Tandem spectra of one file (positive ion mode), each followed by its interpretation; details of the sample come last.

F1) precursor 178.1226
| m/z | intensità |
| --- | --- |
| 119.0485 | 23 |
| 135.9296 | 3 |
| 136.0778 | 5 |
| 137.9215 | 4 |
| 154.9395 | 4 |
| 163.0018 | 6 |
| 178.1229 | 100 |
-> The ion is C11H16NO+. (p = 0.94). tR 602 s.
Annotated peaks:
  119.0485 = C8H7O+
  178.1229 = C11H16NO+ (precursor)

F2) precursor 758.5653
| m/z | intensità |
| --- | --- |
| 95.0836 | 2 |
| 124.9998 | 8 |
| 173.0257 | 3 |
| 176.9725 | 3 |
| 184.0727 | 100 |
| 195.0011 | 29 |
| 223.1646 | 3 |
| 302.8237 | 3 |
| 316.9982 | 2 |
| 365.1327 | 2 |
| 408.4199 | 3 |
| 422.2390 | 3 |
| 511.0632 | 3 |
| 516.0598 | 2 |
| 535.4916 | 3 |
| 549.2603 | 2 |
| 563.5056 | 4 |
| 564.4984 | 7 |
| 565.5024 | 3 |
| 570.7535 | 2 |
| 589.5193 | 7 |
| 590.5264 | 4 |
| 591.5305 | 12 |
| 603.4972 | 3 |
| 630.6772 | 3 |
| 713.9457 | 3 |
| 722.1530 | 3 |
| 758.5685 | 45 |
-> Fragments are those of a phosphatidylcholine. Mass fits PC 34:2, C42H80NO8P, as [M+H]+. tR 532 s.
Annotated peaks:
  124.9998 = C2H6O4P+
  184.0727 = C5H15NO4P+
  564.4984 = C35H66NO4+
  589.5193 = C38H69O4+
  591.5305 = C38H71O4+
  758.5685 = C42H81NO8P+ (precursor)

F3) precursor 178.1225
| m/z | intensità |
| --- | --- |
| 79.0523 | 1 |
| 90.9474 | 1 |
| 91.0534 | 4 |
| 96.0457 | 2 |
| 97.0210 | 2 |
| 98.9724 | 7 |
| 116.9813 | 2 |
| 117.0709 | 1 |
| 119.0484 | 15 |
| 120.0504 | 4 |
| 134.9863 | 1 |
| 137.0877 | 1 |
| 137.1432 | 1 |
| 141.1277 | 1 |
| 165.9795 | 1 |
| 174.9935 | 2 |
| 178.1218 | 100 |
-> The ion is C11H16NO+. (p = 0.98). tR 187 s.
Annotated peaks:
  91.0534 = C7H7+
  117.0709 = C9H9+
  119.0484 = C8H7O+
  178.1218 = C11H16NO+ (precursor)

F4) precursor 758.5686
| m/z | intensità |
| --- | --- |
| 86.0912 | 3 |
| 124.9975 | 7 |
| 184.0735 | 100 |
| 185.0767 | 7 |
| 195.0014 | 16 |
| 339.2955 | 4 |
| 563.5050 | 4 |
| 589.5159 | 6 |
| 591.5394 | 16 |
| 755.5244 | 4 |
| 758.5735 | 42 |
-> [M+H]+ of PC 34:2, C42H80NO8P (rule-based lipid annotation). Sum composition; the individual chains are not resolved. tR 561 s.
Annotated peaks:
  184.0735 = C5H15NO4P+
  589.5159 = C38H69O4+
  758.5735 = C42H81NO8P+ (precursor)

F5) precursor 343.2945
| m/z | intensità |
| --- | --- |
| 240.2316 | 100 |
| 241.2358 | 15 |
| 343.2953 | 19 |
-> The ion is C19H39N2O3+. Class: Carboxylic acids and derivatives. (p = 1.00). tR 409 s.
Annotated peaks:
  240.2316 = C15H30NO+
  343.2953 = C19H39N2O3+ (precursor)

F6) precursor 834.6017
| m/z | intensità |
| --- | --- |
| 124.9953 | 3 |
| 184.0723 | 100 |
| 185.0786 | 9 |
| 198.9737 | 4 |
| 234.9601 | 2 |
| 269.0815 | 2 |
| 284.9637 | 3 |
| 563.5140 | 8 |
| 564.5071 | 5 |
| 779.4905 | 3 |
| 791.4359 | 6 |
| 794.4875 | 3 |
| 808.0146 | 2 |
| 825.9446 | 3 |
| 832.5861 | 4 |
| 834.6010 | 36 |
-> [M+H]+ of PC 40:6, C48H84NO8P (rule-based lipid annotation). Sum composition; the individual chains are not resolved. tR 740 s.
Annotated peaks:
  184.0723 = C5H15NO4P+
  564.5071 = C32H71NO4P+
  834.6010 = C48H85NO8P+ (precursor)

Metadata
Mass spectrometer: maXis
Run details: run type: blank
Data set: CalTech murine model autism study
